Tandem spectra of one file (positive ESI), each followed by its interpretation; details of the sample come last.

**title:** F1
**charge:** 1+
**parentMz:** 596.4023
568.407  10% [C29H54N5O6+ loss of CO]; 551.381  10% [C29H51N4O6+ loss of CH3NO]; 525.364  18% [C27H49N4O6+ loss of C3H5NO]; 483.318  10% [C24H43N4O6+]; 455.324  15% [C23H43N4O5+];
454.327  49% [C24H44N3O5+]; 436.317  34% [C24H42N3O4+]; 412.280  17% [C21H38N3O5+]; 384.285  12% [C20H38N3O4+]; 341.243  74%;
323.233  100%; 313.212  9%; 297.243  16% [C18H33O3+]; 295.238  15% [C17H31N2O2+]; 274.176  10% [C12H24N3O4+];
242.175  15% [C13H24NO3+]; 224.165  20% [C13H22NO2+]; 213.160  16% [C11H21N2O2+]; 185.129  27% [C9H17N2O2+]; 161.092  21% [C6H13N2O3+];
86.097  46% [C5H12N+]; 72.082  80% [C4H10N+]
$$$$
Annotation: Ion C30H54N5O7+, likely [M+H]+ of C30H53N5O7; structure open. Likely class: Peptidomimetics. Confidence 1.00. It comes off at 2799 s.

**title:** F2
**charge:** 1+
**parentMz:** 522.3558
522.355  20% [precursor]; 504.345  11% [C26H51NO6P+ loss of H2O]; 184.073  100% [C5H15NO4P+]; 104.107  66% [C5H14NO+]
$$$$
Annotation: Lipid: LPC 18:1 (C26H52NO7P, [M+H]+). It comes off at 2785 s.

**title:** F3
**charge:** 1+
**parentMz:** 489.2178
489.217  45% [precursor]; 461.222  22% [C24H26FN8O+ loss of CO]; 448.173  10%; 447.170  100% [C22H20FN8O2+ loss of C3H6]; 446.162  8%;
433.155  16% [C21H18FN8O2+ loss of C4H8]; 431.139  5% [C21H16FN8O2+ loss of C4H10]; 421.153  7%; 420.147  41% [C20H17FN8O2+•]; 405.160  7%;
405.123  16% [C19H14FN8O2+ loss of C6H12]; 404.115  4%; 391.107  19% [C18H12FN8O2+ loss of C7H14]; 330.112  5%
$$$$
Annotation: Formula C25H25FN8O2 ([M+H]+), rings plus double bonds: 17. No structure assigned. It comes off at 2783 s.

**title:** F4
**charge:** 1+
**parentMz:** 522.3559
522.355  17% [precursor]; 504.345  9% [C26H51NO6P+ loss of H2O]; 184.073  100% [C5H15NO4P+]; 104.107  54% [C5H14NO+]
$$$$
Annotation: Fragments are those of a lysophosphatidylcholine. Mass fits LPC 18:1, C26H52NO7P, as [M+H]+. The chain is known only by its carbons and double bonds. It comes off at 2801 s.

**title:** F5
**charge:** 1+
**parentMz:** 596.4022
568.407  10% [C29H54N5O6+ loss of CO]; 551.381  10% [C29H51N4O6+ loss of CH3NO]; 525.365  19% [C27H49N4O6+ loss of C3H5NO]; 497.370  12% [C26H49N4O5+ loss of C4H5NO2]; 483.318  10% [C24H43N4O6+];
455.324  14% [C23H43N4O5+]; 454.328  52% [C24H44N3O5+]; 436.317  34% [C24H42N3O4+]; 412.281  17% [C21H38N3O5+]; 384.286  11% [C20H38N3O4+];
341.244  74% [C18H33N2O4+]; 323.233  100% [C18H31N2O3+]; 297.242  17% [C18H33O3+]; 295.238  17% [C17H31N2O2+]; 274.176  10% [C12H24N3O4+];
242.175  17% [C13H24NO3+]; 224.165  16% [C13H22NO2+]; 213.160  17% [C11H21N2O2+]; 185.129  26% [C9H17N2O2+]; 161.092  20% [C6H13N2O3+];
86.097  46% [C5H12N+]; 72.082  77% [C4H10N+]
$$$$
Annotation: Ion C30H54N5O7+, likely [M+H]+ of C30H53N5O7; structure open. Likely class: Peptidomimetics. Confidence 1.00. It comes off at 2783 s.

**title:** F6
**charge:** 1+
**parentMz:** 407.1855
407.186  6% [precursor]; 352.126  6%; 351.123  100% [C21H19O5+ loss of C4H8]; 339.123  46% [C20H19O5+ loss of C5H8]; 333.112  19% [C21H17O4+ loss of C4H10O];
323.091  5% [C19H15O5+ loss of C6H12]; 293.081  14% [C18H13O4+]; 283.060  44% [C16H11O5+]; 229.086  21% [C14H13O3+]; 205.086  44% [C12H13O3+];
203.107  69% [C13H15O2+]; 167.034  42% [C8H7O4+]; 149.023  5% [C8H5O3+]; 71.086  11% [C5H11+]; 69.071  5% [C5H9+]
$$$$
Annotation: Ion C25H27O5+, likely [M+H]+ of C25H26O5; structure open. Confidence 0.93. It comes off at 2776 s.

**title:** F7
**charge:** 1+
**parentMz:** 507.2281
507.228  21% [precursor]; 489.217  55% [C32H29N2O3+ loss of H2O]; 471.207  19% [C32H27N2O2+ loss of 2 H2O]; 439.166  27% [C27H23N2O4+ loss of C5H8]; 438.156  26%;
433.155  28% [C28H21N2O3+ loss of C4H10O]; 423.134  18% [C26H19N2O4+ loss of C6H12]; 421.154  19%; 411.170  37% [C26H23N2O3+ loss of C6H8O]; 393.160  17% [C26H21N2O2+];
355.108  41% [C22H15N2O3+]; 343.108  100% [C21H15N2O3+]; 342.100  14% [C21H14N2O3+•]; 322.108  13% [C19H16NO4+]; 307.120  14% [C19H17NO3+•];
306.112  15%; 264.102  16% [C17H14NO2+]; 222.091  16% [C15H12NO+]; 202.050  14% [C11H8NO3+]; 184.112  39% [C13H14N+];
89.060  13%; 69.071  17% [C5H9+]
$$$$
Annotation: Ion C32H31N2O4+, likely [M+H]+ of C32H30N2O4; structure open. Confidence 0.92. It comes off at 2798 s.

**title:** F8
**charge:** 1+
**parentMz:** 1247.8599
624.433  44%; 606.423  9%; 596.439  40%; 579.412  20%; 553.396  70%;
535.386  24%; 525.365  10%; 511.349  22%; 483.356  11%; 482.359  60%;
464.349  68%; 440.312  15%; 412.281  10%; 373.245  9% [C17H33N4O5+]; 369.275  48% [C20H37N2O4+];
351.264  100% [C20H35N2O3+]; 323.270  9% [C19H35N2O2+]; 274.176  15% [C12H24N3O4+]; 213.160  12% [C11H21N2O2+]; 185.129  15% [C9H17N2O2+];
161.092  13% [C6H13N2O3+]; 86.097  15% [C5H12N+]
$$$$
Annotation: Composition C64H115N10O14+; not identified further. Likely class: Peptidomimetics. Confidence 0.99. It comes off at 2782 s.
Possible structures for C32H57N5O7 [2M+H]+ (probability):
- emericellamide F, CCCCCCCCC(C)C1CC(=O)NCC(=O)NC(C(C)C)C(=O)NC(CC(C)C)C(=O)NC(C)C(=O)NC(C)C(=O)O1, p=0.14
- emericellamide E, CCCCCCCCCC1OC(=O)C(C)NC(=O)C(C)NC(=O)C(CC(C)C)NC(=O)C(C(C)C)NC(=O)CNC(=O)C1C, p=0.03
- something else, p=0.83

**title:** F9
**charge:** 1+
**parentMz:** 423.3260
423.326  16% [precursor]; 405.316  24% [C29H41O+ loss of H2O]; 299.201  10% [C20H27O2+]; 287.201  9% [C19H27O2+]; 281.190  10% [C20H25O+];
257.190  13% [C18H25O+]; 255.174  11% [C18H23O+]; 231.174  33% [C16H23O+]; 191.143  46% [C13H19O+]; 179.143  11% [C12H19O+];
173.133  17% [C13H17+]; 163.148  30% [C12H19+]; 161.133  25% [C12H17+]; 149.133  100% [C11H17+]; 147.117  48% [C11H15+];
135.081  10% [C9H11O+]; 133.101  12% [C10H13+]; 123.117  11% [C9H15+]; 121.101  10% [C9H13+]; 107.086  14% [C8H11+];
93.070  14% [C7H9+]; 81.071  9% [C6H9+]
$$$$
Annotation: Composition C29H43O2+; not identified further. Confidence 0.99. It comes off at 2775 s.

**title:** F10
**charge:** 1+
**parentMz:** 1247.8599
647.417  11%; 646.415  24%; 624.433  51%; 606.424  12%; 596.438  42%;
579.413  20%; 553.396  69%; 535.386  22%; 525.364  11%; 511.349  24%;
483.354  13%; 482.359  54%; 464.348  69%; 440.312  18%; 373.244  11% [C13H29N10O3+];
369.275  47%; 351.264  100% [C20H35N2O3+]; 274.176  16%; 213.160  11% [C11H21N2O2+]; 185.129  13% [C9H17N2O2+];
184.073  17% [C9H12O4+•]; 86.097  15% [C5H12N+]
$$$$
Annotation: Composition C64H115N10O14+; not identified further. Likely class: Peptidomimetics. Confidence 0.99. It comes off at 2799 s.

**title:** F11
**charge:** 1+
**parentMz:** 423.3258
423.324  11% [precursor]; 405.315  22% [C29H41O+ loss of H2O]; 405.278  9%; 337.107  15%; 287.200  9% [C19H27O2+];
281.190  11% [C20H25O+]; 257.190  14% [C18H25O+]; 255.174  11% [C18H23O+]; 231.174  35% [C16H23O+]; 191.143  50% [C13H19O+];
179.143  11% [C12H19O+]; 173.132  19% [C13H17+]; 163.148  30% [C12H19+]; 161.132  23% [C12H17+]; 149.132  100% [C11H17+];
147.117  45% [C11H15+]; 135.080  10% [C9H11O+]; 133.101  13% [C10H13+]; 123.117  9% [C9H15+]; 107.086  14% [C8H11+];
93.070  15% [C7H9+]; 69.071  11% [C5H9+]
$$$$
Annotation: Composition C29H43O2+; not identified further. Confidence 0.99. It comes off at 2792 s.

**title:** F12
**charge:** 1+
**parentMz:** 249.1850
249.185  11% [precursor]; 176.120  20% [C12H16O+•]; 161.096  100% [C11H13O+ loss of C5H12O]; 160.125  10% [C12H16+•]; 150.068  13% [C9H10O2+•];
118.078  16% [C9H10+•]
$$$$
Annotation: Composition C16H25O2+; not identified further. Confidence 0.98. It comes off at 2799 s.

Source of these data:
Organism: Aspergillus nidulans
MS platform: Q Exactive
Preparation in this study: Organic solvent extracts of fungal cultures analysed by LC-MS/MS on a Q Exactive.
Strain: FGSC A4
Extract: organic solvent extract
Genotype: wild type
Data set: Effect of HDAC inhibition on metabolome of Aspergillus nidulans and discovery of many aspercryptins
Accession: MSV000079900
